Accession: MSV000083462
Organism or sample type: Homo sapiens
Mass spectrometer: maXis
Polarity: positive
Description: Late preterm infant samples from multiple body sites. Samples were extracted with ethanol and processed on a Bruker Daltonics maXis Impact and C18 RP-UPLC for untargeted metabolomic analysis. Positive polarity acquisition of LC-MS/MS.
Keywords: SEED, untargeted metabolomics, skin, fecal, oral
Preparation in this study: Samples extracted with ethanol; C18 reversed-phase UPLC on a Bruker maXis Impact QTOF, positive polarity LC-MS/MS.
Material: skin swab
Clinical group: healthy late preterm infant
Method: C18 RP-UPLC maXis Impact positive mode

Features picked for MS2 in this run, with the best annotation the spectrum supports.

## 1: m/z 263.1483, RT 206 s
79.0528 45 C6H7+
81.0689 139 C6H9+
83.0477 49 C5H7O+
83.0847 218 C6H11+
97.1000 738 C7H13+
101.0969 64
105.0713 64
107.0839 267 C8H11+
109.1018 74 C8H13+
113.0594 49
125.0952 999 C8H13O+
126.0978 61
135.0800 125 C9H11O+
143.1051 41 C8H15O2+
153.0920 109 C9H13O2+
171.1018 287 C9H15O3+ loss of C3H8O3
189.1120 369 C9H17O4+ loss of C3H6O2
227.1277 318 C12H19O4+ loss of 2 H2O
245.1394 171 C12H21O5+ loss of H2O
Identity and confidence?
Level 3: C12H22O6 | [M+H]+ | MG 9:1;O2 or isomer. The places of the oxygens and of any double bond are not determined.

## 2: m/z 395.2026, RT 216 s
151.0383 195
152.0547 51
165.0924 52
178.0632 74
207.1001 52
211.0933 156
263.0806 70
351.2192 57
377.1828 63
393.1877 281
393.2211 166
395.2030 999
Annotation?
Not annotated.

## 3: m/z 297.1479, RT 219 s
107.0475 125 C7H7O+
165.0694 68 C13H9+
179.0843 91 C14H11+
181.0619 92 C13H9O+
183.0813 206 C13H11O+
191.0808 138
194.0720 98
195.0836 101
199.0749 148 C13H11O2+ loss of C6H10O
205.0633 76
205.1001 134 C16H13+ loss of C3H8O3
209.0970 138 C15H13O+ loss of C4H8O2
210.0679 122
211.0748 812 C14H11O2+ loss of C5H10O
212.0797 118
215.0241 84
218.0719 70
219.0798 380 C16H11O+ loss of C3H10O2
220.0865 132
221.0964 119 C16H13O+ loss of C3H8O2
223.0760 253 C15H11O2+ loss of C4H10O
223.1092 179 C16H15O+ loss of C3H6O2
224.0786 87
225.0910 140 C15H13O2+ loss of C4H8O
232.0834 78
233.0958 264 C17H13O+ loss of C2H8O2
236.0837 71
237.0903 999 C16H13O2+ loss of C3H8O
238.0966 209
243.1186 92 C19H15+ loss of 3 H2O
250.0989 93
251.1060 110 C17H15O2+ loss of C2H6O
251.1440 78 C18H19O+ loss of CH2O2
261.1254 211 C19H17O+ loss of 2 H2O
262.1327 105
279.1362 191 C19H19O2+ loss of H2O
Identity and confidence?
Composition C19H21O3+; not identified further. Estimated probability 1.00.

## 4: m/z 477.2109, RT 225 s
199.0756 116 C13H11O2+
211.0753 222 C14H11O2+
212.0787 48
213.0915 87 C14H13O2+
223.0751 310 C15H11O2+
224.0788 63
225.0913 109 C15H13O2+
237.0908 404 C16H13O2+
238.0957 97
250.0981 42
251.1061 171 C17H15O2+
261.1272 177 C19H17O+
262.1300 47
279.1376 999 C19H19O2+
280.1406 247
297.1483 984 C19H21O3+
298.1517 224
Which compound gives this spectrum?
C25H33O9+; most likely C25H32O9 as [M+H]+. No structure assigned. Estimated probability 0.99.

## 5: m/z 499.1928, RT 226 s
151.0388 580 C8H7O3+
152.0415 55
153.0538 47 C8H9O3+
154.0589 28
169.0493 37 C8H9O4+
185.0801 162 C9H13O4+
258.0814 24
267.0890 30
289.1410 44
295.0831 61 C14H15O7+
371.1172 38
499.1928 999
Which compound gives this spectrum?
C25H32NaO9+; most likely C25H32O9 as [M+Na]+. No structure assigned. This ion alone may not settle the call. Estimated probability 0.93.

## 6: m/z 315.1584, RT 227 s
105.0331 293 C7H5O+
149.0587 999 C9H9O2+
150.0629 108
199.0759 126 C13H11O2+
211.0755 195 C14H11O2+
223.0759 104
225.0894 57 C15H13O2+ loss of C4H10O2
237.0901 97 C16H13O2+ loss of C3H10O2
279.1369 45 C19H19O2+ loss of 2 H2O
What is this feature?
C19H23O4+; most likely C19H22O4 as [M+H]+. No structure assigned. Likely class: Benzene and substituted derivatives. Estimated probability 0.94.

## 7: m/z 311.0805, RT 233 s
92.0484 178 C6H6N+
105.0324 65
108.0435 365 C6H6NO+
127.0500 47 C5H7N2O2+
149.0591 127
154.0613 87 C6H8N3O2+
155.0683 72
156.0108 350 C6H6NO2S+
156.0763 999 C6H10N3O2+
157.0789 70
173.0568 83
211.0750 81
218.0223 111 C6H8N3O4S+ loss of C6H7N
230.0805 47
245.1022 113 C12H13N4O2+ loss of H2O2S
311.0807 163 precursor
Best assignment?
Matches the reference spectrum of Sulfadimethoxine. Formula C12H14N4O4S, ion [M+H]+, structure COc1cc(NS(=O)(=O)c2ccc(N)cc2)nc(OC)n1. Alternative with the same formula: Sulfadoxine (COc1ncnc(NS(=O)(=O)c2ccc(N)cc2)c1OC).

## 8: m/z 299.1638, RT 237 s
105.0687 42 C8H9+
107.0479 999 C7H7O+
108.0519 49
133.0617 108
145.0629 42 C10H9O+
145.1009 50 C11H13+
147.0800 79 C10H11O+
161.0938 46 C11H13O+
163.1116 72 C11H15O+
211.0746 138 C14H11O2+ loss of C5H12O
Best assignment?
Composition C19H23O3+; not identified further. Estimated probability 1.00.
